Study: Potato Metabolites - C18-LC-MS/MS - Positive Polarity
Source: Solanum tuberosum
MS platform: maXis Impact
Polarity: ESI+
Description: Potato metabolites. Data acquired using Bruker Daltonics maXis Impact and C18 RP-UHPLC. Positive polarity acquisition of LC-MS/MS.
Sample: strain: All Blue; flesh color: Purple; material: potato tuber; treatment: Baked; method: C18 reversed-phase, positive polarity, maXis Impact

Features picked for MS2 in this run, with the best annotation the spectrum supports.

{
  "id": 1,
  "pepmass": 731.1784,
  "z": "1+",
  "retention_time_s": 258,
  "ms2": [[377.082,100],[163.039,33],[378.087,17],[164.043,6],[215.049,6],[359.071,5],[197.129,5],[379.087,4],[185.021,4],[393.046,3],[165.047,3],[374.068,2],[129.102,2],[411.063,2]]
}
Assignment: Composition C32H36NaO18+; not identified further. Likely class: Organooxygen compounds. (p = 1.00)

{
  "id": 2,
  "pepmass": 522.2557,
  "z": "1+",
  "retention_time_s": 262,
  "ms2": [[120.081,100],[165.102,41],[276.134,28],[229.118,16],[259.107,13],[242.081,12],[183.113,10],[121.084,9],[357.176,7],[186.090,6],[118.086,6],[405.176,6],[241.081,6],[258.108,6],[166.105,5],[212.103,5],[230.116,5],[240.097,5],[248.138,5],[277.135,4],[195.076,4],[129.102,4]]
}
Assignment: C24H36N5O8+; most likely C24H35N5O8 as [M+H]+. No structure assigned. (p = 1.00).
Possible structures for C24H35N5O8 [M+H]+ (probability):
CC(C)C(NC(=O)C(CCC(=O)O)NC(=O)C(CCC(N)=O)NC(=O)C(N)Cc1ccccc1)C(=O)O (in silico) (21%)
none of these (79%)

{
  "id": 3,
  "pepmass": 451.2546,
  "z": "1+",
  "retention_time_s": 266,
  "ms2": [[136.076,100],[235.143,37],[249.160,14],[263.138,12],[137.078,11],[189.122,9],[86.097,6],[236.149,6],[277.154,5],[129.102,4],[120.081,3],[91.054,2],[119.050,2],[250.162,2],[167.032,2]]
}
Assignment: C22H35N4O6+; most likely C22H34N4O6 as [M+H]+. No structure assigned. (p = 1.00)

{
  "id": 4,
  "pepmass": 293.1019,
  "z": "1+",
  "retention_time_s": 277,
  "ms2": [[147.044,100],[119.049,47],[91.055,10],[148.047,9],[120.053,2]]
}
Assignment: Composition C15H17O6+; not identified further. Likely class: Cinnamic acids and derivatives. (p = 0.99)

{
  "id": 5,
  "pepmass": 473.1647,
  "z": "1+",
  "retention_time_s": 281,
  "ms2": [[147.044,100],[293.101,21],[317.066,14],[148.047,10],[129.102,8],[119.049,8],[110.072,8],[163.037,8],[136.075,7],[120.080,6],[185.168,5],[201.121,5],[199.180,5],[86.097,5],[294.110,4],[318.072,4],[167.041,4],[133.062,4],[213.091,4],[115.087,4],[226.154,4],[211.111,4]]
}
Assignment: C21H29O12+; most likely C21H28O12 as [M+H]+. No structure assigned. (p = 0.91)

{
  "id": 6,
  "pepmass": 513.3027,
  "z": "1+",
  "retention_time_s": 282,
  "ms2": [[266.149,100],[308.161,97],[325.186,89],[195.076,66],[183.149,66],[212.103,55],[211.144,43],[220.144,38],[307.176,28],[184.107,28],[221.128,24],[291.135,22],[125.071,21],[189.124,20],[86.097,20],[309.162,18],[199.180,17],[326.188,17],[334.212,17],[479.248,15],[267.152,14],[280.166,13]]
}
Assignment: C23H41N6O7+; most likely C23H40N6O7 as [M+H]+. No structure assigned. Likely class: Polypeptides. (p = 0.98)

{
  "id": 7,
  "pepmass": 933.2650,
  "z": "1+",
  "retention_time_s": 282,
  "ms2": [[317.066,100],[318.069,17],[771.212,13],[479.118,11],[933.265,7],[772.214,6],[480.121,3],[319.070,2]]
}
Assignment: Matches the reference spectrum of Petunidin-3-coumaroyl rutinoside-5-glucoside. Formula C43H49O23, ion [M]+, structure COc1cc(-c2[o+]c3cc(O)cc(OC4OC(CO)C(O)C(O)C4O)c3cc2OC2OC(COC3OC(C)C(OC(=O)C=Cc4ccc(O)cc4)C(O)C3O)C(O)C(O)C2O)cc(O)c1O. Stereochemistry is not determined.

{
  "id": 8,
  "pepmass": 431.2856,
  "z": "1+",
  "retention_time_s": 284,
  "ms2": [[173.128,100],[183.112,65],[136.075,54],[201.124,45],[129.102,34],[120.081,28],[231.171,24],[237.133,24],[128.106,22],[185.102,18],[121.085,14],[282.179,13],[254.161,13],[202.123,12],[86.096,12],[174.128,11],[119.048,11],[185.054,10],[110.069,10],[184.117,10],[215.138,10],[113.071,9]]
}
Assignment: C20H39N4O6+; most likely C20H38N4O6 as [M+H]+. No structure assigned. (p = 0.92)

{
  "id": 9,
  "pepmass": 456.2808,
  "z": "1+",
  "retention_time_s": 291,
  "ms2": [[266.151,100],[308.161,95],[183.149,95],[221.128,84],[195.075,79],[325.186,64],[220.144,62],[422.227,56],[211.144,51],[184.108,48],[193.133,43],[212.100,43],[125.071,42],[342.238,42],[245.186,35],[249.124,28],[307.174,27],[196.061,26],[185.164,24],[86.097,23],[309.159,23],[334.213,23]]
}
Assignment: C21H38N5O6+; most likely C21H37N5O6 as [M+H]+. No structure assigned. (p = 0.99).
Possible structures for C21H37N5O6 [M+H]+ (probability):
CC(C)CC(NC(=O)C(CC(C)C)NC(=O)C1CCCN1C(=O)C(N)CC(N)=O)C(=O)O (in silico) (6%)
CCC(C)C(NC(=O)C(CC(C)C)NC(=O)C1CCCN1C(=O)C(N)CC(N)=O)C(=O)O (in silico) (4%)
CCC(C)C(NC(=O)C1CCCN1C(=O)C(N)CC(N)=O)C(=O)NC(CC(C)C)C(=O)O (in silico) (3%)
none of these (87%)

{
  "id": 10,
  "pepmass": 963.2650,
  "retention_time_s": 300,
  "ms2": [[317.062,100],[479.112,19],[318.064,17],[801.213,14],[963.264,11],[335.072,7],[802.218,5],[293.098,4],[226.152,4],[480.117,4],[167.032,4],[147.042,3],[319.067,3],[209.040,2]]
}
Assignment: No annotation.

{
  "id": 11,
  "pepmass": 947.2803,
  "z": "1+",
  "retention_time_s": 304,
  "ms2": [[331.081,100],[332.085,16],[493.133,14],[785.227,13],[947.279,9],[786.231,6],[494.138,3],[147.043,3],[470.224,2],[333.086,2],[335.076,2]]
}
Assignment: Composition C44H51O23+; not identified further. Likely class: Flavonoids. (p = 0.99)

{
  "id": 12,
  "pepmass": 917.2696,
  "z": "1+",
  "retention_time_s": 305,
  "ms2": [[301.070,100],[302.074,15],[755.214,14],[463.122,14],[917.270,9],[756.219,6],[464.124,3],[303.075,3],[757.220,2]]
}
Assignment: [M]+ of C43H49O22; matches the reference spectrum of C1(Oc2cccc3[o+]c(-c4cc(O)c(O)c(OC)c4)c(OC4OC(COC5OC(C)C(OC(=O)C=Cc6ccc(O)cc6)C(O)C5O)C(O)C(O)C4O)cc23)OC(CO)C(O)C(O)C1O. A positional isomer or stereoisomer could give the same spectrum.

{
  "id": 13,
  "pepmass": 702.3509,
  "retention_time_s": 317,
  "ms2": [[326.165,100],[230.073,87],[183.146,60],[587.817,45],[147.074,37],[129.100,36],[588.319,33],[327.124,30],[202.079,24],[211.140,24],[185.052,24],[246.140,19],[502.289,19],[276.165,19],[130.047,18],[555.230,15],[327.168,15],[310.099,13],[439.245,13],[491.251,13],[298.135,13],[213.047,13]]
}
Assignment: Unknown.

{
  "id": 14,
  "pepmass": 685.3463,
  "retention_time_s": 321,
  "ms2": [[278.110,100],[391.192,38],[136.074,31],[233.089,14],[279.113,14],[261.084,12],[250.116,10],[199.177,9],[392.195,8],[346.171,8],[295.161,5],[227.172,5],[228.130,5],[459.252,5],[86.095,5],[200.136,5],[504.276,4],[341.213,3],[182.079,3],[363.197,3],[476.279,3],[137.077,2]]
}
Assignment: No confident match or formula.

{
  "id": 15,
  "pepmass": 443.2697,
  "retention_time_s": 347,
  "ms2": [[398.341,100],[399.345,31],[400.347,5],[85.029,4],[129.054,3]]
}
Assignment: Unknown.

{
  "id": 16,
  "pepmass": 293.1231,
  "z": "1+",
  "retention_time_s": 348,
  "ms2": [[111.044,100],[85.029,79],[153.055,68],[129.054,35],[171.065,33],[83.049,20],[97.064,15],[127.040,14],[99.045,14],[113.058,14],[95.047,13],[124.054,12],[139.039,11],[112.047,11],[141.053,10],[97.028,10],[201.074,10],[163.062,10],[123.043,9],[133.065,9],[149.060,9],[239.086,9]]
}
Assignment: Composition C12H21O8+; not identified further. (p = 1.00)

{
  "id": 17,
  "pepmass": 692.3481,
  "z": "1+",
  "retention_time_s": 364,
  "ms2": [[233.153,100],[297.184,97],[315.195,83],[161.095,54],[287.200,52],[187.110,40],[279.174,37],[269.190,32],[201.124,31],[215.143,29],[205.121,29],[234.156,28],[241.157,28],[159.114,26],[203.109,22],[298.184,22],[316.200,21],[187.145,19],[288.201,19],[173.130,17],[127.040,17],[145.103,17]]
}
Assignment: Composition C32H54NO15+; not identified further. Likely class: Prenol lipids. (p = 0.98)

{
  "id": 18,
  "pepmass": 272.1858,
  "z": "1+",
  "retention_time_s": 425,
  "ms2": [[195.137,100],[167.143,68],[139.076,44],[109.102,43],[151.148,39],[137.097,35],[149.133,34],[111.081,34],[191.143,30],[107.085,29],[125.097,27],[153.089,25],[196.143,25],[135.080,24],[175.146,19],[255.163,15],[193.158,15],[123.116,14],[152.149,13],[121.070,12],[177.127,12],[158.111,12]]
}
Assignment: C14H26NO4+; most likely C14H22O4 as [M+NH4]+. No structure assigned. (p = 0.94)

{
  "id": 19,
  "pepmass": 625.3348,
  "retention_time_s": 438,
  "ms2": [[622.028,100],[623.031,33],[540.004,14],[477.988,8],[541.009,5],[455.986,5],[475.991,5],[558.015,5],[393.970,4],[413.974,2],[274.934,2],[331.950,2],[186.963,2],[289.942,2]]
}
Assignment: Unknown.

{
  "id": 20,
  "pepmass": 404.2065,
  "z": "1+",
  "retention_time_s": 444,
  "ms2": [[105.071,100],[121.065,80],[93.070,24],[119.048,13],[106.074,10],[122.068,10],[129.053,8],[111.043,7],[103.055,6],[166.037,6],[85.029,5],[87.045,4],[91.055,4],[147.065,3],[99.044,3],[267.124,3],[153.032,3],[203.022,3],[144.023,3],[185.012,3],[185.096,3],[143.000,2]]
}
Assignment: C22H30NO6+; most likely C22H26O6 as [M+NH4]+. No structure assigned. (p = 0.93).
Possible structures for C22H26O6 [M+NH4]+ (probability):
Cc1ccc(C2OC3COC(c4ccc(C)cc4)OC3C(C(O)CO)O2)cc1 (47%)
Cc1ccc(C2OCC(C(O)C(O)C3COC(c4ccc(C)cc4)O3)O2)cc1 (9%)
Cc1ccccc1C1OC2COC(c3ccccc3C)OC2C(C(O)CO)O1 (4%)
Cc1ccc(C2OCC(C3OC(c4ccc(C)cc4)OC3C(O)CO)O2)cc1 (3%)
none of these (37%)

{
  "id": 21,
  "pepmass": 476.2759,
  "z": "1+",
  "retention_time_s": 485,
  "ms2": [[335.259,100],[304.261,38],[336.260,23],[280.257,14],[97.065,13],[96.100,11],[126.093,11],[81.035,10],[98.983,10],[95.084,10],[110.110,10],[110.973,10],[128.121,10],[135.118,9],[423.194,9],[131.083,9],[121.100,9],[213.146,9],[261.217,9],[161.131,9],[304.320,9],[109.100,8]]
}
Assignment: [M+H]+ of LPE 18:3, C23H42NO7P (rule-based lipid annotation).

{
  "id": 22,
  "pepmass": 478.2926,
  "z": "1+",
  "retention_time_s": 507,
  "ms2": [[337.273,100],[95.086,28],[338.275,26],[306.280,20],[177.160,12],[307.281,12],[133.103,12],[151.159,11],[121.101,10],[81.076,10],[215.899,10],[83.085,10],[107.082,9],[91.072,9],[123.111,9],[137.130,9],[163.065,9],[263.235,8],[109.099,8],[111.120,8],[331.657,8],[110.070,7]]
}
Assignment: Lipid: LPE 18:2 (C23H44NO7P, [M+H]+).

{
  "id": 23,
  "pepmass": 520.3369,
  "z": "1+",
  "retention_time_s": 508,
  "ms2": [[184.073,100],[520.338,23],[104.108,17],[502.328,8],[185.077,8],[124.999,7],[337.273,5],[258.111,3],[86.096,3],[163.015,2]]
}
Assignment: Level 3: LPC 18:2 | C26H50NO7P | [M+H]+. Double-bond position and branching are not determined.

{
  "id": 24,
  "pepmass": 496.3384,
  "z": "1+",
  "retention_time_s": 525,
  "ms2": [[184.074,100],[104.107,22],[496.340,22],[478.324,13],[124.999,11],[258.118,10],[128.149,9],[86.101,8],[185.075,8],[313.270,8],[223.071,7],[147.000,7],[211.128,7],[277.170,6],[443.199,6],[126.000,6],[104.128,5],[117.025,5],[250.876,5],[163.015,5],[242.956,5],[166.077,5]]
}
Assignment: Level 3: LPC 16:0 | C24H50NO7P | [M+H]+.
